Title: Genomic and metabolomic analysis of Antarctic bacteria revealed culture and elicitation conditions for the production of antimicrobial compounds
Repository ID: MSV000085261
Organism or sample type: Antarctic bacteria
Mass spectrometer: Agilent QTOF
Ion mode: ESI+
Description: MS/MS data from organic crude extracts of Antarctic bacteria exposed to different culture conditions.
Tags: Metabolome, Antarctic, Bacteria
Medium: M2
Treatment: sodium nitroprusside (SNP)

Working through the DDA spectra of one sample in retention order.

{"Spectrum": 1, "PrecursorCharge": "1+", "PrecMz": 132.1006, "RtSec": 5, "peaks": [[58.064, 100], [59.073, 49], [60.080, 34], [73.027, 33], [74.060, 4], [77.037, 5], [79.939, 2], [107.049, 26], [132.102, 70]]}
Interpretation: C6H14NO2+; most likely C6H13NO2 as [M+H]+. No structure assigned.
Assigned peaks: 58.064 C3H8N+; 60.080 C3H10N+; 73.027 C3H5O2+; 132.102 C6H14NO2+ precursor
Possible structures for C6H13NO2 [M+H]+ (probability): Beta-alanine betaine, C[N+](C)(C)CCC(=O)[O-] 0.56; something else 0.44

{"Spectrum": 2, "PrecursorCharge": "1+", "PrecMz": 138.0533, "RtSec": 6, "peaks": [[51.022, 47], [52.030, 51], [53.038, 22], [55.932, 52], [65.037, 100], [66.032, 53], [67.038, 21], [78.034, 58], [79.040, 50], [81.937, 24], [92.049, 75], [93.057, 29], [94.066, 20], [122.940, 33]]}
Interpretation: The ion is C7H8NO2+. Likely class: Pyridines and derivatives.
Assigned peaks: 51.022 C4H3+; 53.038 C4H5+; 65.037 C5H5+; 78.034 C5H4N+; 92.049 C6H6N+; 94.066 C6H8N+

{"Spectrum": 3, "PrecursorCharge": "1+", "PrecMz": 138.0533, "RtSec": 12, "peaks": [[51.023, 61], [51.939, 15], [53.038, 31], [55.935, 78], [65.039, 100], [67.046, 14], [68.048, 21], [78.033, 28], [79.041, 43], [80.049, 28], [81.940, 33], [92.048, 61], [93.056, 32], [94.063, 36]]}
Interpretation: The ion is C7H8NO2+. Likely class: Pyridines and derivatives.
Assigned peaks: 51.023 C4H3+; 53.038 C4H5+; 65.039 C5H5+; 68.048 C4H6N+; 78.033 C5H4N+; 80.049 C5H6N+; 92.048 C6H6N+; 94.063 C6H8N+

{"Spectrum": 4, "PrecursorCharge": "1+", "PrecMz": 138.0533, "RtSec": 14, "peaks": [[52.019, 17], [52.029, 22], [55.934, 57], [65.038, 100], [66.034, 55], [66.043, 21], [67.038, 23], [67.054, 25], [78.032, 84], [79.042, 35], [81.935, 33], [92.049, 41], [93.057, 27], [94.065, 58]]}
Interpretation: The ion is C7H8NO2+.
Assigned peaks: 52.019 C3H2N+; 65.038 C5H5+; 66.034 C4H4N+; 67.054 C5H7+; 78.032 C5H4N+; 92.049 C6H6N+; 94.065 C6H8N+

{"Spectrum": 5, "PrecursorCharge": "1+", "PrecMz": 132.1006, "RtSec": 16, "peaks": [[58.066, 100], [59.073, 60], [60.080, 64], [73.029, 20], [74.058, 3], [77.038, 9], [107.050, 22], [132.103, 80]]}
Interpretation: C6H14NO2+; most likely C6H13NO2 as [M+H]+. No structure assigned.
Assigned peaks: 58.066 C3H8N+; 60.080 C3H10N+; 73.029 C3H5O2+; 132.103 C6H14NO2+ precursor
Possible structures for C6H13NO2 [M+H]+ (probability): Beta-alanine betaine, C[N+](C)(C)CCC(=O)[O-] 0.56; something else 0.44

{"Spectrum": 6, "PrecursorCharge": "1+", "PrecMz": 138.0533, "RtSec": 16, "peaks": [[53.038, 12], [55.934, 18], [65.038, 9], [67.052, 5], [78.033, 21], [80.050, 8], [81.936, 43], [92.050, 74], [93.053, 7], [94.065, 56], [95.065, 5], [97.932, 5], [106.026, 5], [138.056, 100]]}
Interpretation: The ion is C7H8NO2+. Likely class: Pyridines and derivatives.
Assigned peaks: 53.038 C4H5+; 65.038 C5H5+; 78.033 C5H4N+; 80.050 C5H6N+; 92.050 C6H6N+; 94.065 C6H8N+; 138.056 C7H8NO2+ precursor

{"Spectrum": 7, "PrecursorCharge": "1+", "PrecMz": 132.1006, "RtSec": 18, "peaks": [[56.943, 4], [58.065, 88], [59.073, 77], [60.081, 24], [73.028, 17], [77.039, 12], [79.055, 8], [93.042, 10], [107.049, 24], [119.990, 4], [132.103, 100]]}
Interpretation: C6H14NO2+; most likely C6H13NO2 as [M+H]+. No structure assigned.
Assigned peaks: 58.065 C3H8N+; 60.081 C3H10N+; 73.028 C3H5O2+; 79.055 C6H7+; 132.103 C6H14NO2+ precursor
Possible structures for C6H13NO2 [M+H]+ (probability): Beta-alanine betaine, C[N+](C)(C)CCC(=O)[O-] 0.56; something else 0.44

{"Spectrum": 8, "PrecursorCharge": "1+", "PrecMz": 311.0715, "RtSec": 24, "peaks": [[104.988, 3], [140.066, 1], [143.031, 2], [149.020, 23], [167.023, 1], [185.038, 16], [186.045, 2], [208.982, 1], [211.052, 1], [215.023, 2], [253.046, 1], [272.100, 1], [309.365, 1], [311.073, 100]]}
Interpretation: C12H16NaO8+; most likely C12H16O8 as [M+Na]+. No structure assigned.
Assigned peaks: 143.031 C4H8NaO4+; 149.020 C6H6NaO3+; 311.073 C12H16NaO8+ precursor
Possible structures for C12H16O8 [M+Na]+ (probability): Cc1occc(=O)c1OC1OC(CO)C(O)C(O)C1O 0.20; Glucosylisomaltol, CC(=O)c1occc1OC1OC(CO)C(O)C(O)C1O 0.05; CC(=O)c1cc(OC2OC(CO)C(O)C(O)C2O)co1 0.03; something else 0.72
